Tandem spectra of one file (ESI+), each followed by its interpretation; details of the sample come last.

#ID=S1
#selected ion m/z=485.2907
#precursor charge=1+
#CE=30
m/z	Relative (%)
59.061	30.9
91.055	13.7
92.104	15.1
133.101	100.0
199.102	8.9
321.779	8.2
Best structure, with high confidence: CCCc1ccc(C2OC(C(O)CO)C3OC(c4ccc(CCC)cc4)OC(CCC)C3O2)cc1 (C29H40O6, [M+H]+). Elutes at 1.8 min.
Ranked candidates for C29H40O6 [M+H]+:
  CCCc1ccc(C2OC(C(O)CO)C3OC(c4ccc(CCC)cc4)OC(CCC)C3O2)cc1 (100%)
  none of these (0%)

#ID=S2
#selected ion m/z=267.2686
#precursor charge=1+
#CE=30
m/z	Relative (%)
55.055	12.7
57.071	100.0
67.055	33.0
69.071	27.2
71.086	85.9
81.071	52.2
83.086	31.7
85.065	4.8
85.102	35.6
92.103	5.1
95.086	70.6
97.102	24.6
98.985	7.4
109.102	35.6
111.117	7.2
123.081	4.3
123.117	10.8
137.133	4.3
The ion is C18H35O+. Likely class: Fatty Acyls. Elutes at 2.2 min.

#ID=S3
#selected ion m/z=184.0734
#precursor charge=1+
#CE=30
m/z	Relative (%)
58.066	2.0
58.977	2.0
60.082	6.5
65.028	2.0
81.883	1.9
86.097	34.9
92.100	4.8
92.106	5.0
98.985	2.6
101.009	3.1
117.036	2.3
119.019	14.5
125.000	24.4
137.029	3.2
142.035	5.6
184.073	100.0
The ion is C5H15NO4P+. Elutes at 1.9 min.

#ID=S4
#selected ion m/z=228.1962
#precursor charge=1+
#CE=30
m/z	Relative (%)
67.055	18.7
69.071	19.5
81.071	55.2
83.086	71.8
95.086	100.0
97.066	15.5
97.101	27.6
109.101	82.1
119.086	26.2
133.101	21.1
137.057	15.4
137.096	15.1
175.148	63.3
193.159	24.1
The ion is C13H26NO2+. Elutes at 2.1 min.

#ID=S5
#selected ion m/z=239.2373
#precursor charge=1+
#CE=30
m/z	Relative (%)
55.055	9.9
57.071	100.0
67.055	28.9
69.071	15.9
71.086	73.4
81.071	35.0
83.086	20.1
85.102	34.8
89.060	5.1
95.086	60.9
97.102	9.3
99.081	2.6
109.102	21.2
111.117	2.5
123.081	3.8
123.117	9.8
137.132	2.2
The ion is C16H31O+. Likely class: Fatty Acyls. Elutes at 1.9 min.

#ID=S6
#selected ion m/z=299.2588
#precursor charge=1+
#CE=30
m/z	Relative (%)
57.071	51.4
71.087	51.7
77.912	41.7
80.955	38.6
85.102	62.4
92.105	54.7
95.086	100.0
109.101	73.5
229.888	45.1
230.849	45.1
The ion is C18H35O3+. Elutes at 1.8 min.

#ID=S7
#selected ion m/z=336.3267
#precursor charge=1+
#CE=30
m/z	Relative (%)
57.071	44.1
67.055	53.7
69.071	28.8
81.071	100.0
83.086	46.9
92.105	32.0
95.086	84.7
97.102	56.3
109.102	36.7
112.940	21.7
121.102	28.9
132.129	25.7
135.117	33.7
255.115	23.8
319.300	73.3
The ion is C22H42NO+. Elutes at 1.7 min.

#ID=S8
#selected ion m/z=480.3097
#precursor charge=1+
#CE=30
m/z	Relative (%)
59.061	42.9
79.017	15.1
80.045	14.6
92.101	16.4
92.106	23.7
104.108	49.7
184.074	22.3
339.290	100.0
The ion is C23H47NO7P+. Likely class: Glycerophospholipids. Elutes at 1.7 min.

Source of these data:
Sample origin: Homo sapiens
MS platform: Thermo Q Exactive Orbitrap
Sample: method: positive ion mode, C18 reversed phase; strain: A375; extract: methanol; material: melanoma cells; chromatography: Reversed phase; Phenomenex Kinetex C18 (30 x 2.1mm,1.7 um)
Data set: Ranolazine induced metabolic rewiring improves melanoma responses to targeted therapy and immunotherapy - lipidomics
